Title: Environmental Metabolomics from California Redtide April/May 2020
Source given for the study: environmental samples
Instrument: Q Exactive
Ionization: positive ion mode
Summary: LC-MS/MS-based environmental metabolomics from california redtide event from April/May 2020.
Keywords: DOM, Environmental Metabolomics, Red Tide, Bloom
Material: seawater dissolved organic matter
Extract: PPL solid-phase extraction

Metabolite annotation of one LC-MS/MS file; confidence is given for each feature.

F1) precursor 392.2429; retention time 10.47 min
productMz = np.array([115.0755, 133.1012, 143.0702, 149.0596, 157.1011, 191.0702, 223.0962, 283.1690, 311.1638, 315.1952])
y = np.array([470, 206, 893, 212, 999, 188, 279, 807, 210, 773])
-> Ion formula C22H34NO5+; adduct and structure open. Confidence 0.98.

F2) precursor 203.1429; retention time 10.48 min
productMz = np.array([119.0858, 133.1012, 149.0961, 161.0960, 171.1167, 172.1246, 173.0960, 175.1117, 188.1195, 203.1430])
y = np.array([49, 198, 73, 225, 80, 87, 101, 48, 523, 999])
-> Ion formula C14H19O+; adduct and structure open. Confidence 1.00.

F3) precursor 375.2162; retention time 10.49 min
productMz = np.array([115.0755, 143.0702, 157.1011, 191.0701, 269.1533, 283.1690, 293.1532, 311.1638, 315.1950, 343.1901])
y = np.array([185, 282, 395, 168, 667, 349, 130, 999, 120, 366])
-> Ion formula C22H31O5+; adduct and structure open. Confidence 0.99.

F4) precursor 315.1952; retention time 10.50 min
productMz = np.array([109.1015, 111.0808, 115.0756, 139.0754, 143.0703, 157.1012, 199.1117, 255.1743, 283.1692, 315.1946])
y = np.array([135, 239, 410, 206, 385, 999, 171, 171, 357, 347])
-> Ion formula C20H27O3+; adduct and structure open. Confidence 1.00.

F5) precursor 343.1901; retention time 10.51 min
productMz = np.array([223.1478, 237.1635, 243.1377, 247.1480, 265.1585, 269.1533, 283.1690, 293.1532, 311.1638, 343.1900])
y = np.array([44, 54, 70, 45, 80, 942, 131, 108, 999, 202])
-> Assigned ions: 311.1638 C20H23O3+, 293.1532 C20H21O2+, 283.1690 C19H23O2+, 269.1533 C18H21O2+. Ion formula C21H27O4+; adduct and structure open. Confidence 1.00.

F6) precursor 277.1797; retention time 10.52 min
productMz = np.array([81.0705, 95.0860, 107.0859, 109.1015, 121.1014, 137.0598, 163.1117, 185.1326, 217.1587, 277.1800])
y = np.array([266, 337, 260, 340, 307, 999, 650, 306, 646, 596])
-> Ion formula C17H25O3+; adduct and structure open. Confidence 1.00.

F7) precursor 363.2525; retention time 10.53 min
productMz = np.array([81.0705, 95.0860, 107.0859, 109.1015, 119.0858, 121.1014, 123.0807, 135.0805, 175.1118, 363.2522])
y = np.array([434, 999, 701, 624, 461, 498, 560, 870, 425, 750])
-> Main product ions: 135.0805 C9H11O+, 95.0860 C7H11+. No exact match. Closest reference: 5-[5-(acetyloxymethyl)-1,2,4a-trimethyl-7-oxo-3,4,8,8a-tetrahydro-2H-naphthalen-1-yl]-3-methylpentanoic acid, CC(=O)OCC1=CC(=O)CC2C1(C)CCC(C)C2(C)CCC(C)CC(=O)O ([M+H]+ 379.2479), shifted by -15.9949 (-O). (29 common, 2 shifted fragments) So [M+H]+ of C22H34O4. The scaffold is a hypothesis.

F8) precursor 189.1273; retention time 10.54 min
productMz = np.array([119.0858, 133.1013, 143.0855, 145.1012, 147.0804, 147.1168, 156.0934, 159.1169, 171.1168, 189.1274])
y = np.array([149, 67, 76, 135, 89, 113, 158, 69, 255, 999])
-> Ion formula C13H17O+; adduct and structure open. Confidence 1.00.

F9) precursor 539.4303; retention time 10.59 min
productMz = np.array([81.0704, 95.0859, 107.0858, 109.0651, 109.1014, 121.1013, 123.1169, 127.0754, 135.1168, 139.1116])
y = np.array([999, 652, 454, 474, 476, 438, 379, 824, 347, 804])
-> Ion formula probably C32H59O6+. This ion alone may not settle the call. Confidence 0.85.

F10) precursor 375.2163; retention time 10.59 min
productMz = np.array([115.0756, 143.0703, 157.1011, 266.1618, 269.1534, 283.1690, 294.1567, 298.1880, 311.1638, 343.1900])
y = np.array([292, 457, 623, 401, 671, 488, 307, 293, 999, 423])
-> Fragment formulas: 311.1638 C20H23O3+, 283.1690 C19H23O2+, 269.1534 C18H21O2+, 157.1011 C12H13+. Ion formula C22H31O5+; adduct and structure open. Confidence 0.99.

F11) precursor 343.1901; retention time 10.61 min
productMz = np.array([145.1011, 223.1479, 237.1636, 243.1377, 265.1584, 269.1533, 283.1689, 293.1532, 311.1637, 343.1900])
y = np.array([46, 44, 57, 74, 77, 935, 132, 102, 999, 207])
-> Ion formula C21H27O4+; adduct and structure open. Confidence 1.00.

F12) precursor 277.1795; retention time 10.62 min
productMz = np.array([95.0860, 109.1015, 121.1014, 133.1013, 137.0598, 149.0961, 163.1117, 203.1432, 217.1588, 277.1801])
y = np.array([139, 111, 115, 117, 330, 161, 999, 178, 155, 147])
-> Fragments: 203.1432 C14H19O+, 163.1117 C11H15O+, 149.0961 C10H13O+, 137.0598 C8H9O2+. Ion formula C17H25O3+; adduct and structure open. Confidence 1.00.

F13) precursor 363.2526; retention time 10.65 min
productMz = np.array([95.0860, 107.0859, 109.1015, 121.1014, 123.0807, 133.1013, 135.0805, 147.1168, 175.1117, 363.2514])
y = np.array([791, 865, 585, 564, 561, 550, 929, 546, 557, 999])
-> Ion formula C22H35O4+; adduct and structure open. Confidence 0.93.

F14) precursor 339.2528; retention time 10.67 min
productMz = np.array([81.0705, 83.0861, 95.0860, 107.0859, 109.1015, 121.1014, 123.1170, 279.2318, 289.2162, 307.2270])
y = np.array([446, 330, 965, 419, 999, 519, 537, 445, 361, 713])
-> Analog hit: FA 18:1;O methyl ester | [M+H-H2O]+ | delta +43.9898 | +CO2. 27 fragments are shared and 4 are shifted. That gives C20H35O4+. The formula is firmer than the structure.

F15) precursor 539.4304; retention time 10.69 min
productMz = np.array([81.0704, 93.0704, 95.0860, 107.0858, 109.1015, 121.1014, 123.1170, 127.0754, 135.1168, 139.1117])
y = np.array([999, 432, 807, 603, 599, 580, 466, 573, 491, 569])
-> Ion formula probably C32H59O6+. This ion alone may not settle the call. Confidence 0.86.

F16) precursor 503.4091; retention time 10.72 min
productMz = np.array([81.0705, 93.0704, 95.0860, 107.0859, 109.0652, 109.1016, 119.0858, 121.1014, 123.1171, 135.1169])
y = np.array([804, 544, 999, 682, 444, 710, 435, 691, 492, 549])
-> Level 3: related to the [M+H]+ ion of Panaxatriol, CC1(C)CCCC(C)(C2CCC3(C)C2C(O)CC2C4(C)CCC(O)C(C)(C)C4C(O)CC23C)O1, with +C2H2 (+26.0157 Da). (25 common, 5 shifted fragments) That gives C32H54O4 ([M+H]+). The scaffold is a hypothesis.

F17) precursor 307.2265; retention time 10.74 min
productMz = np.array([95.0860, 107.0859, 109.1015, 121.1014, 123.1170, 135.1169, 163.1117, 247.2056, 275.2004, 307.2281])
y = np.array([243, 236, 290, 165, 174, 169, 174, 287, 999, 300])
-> Peaks explained: 275.2004 C18H27O2+, 109.1015 C8H13+. Ion formula C19H31O3+; adduct and structure open. Confidence 1.00.

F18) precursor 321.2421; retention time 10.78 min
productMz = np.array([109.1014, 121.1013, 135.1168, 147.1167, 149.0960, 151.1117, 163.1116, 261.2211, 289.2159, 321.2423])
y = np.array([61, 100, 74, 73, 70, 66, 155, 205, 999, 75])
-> Ion formula C20H33O3+; adduct and structure open. Confidence 1.00.

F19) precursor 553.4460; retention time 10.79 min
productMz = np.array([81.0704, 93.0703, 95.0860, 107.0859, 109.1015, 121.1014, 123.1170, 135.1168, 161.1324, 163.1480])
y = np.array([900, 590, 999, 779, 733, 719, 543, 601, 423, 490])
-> Precursor ion composition C33H61O6+; no structure assigned.

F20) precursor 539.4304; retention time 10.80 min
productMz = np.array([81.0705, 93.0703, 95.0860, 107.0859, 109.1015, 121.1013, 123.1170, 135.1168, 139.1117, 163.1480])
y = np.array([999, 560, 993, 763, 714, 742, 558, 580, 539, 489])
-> Ion formula probably C32H59O6+. This ion alone may not settle the call. Confidence 0.86.
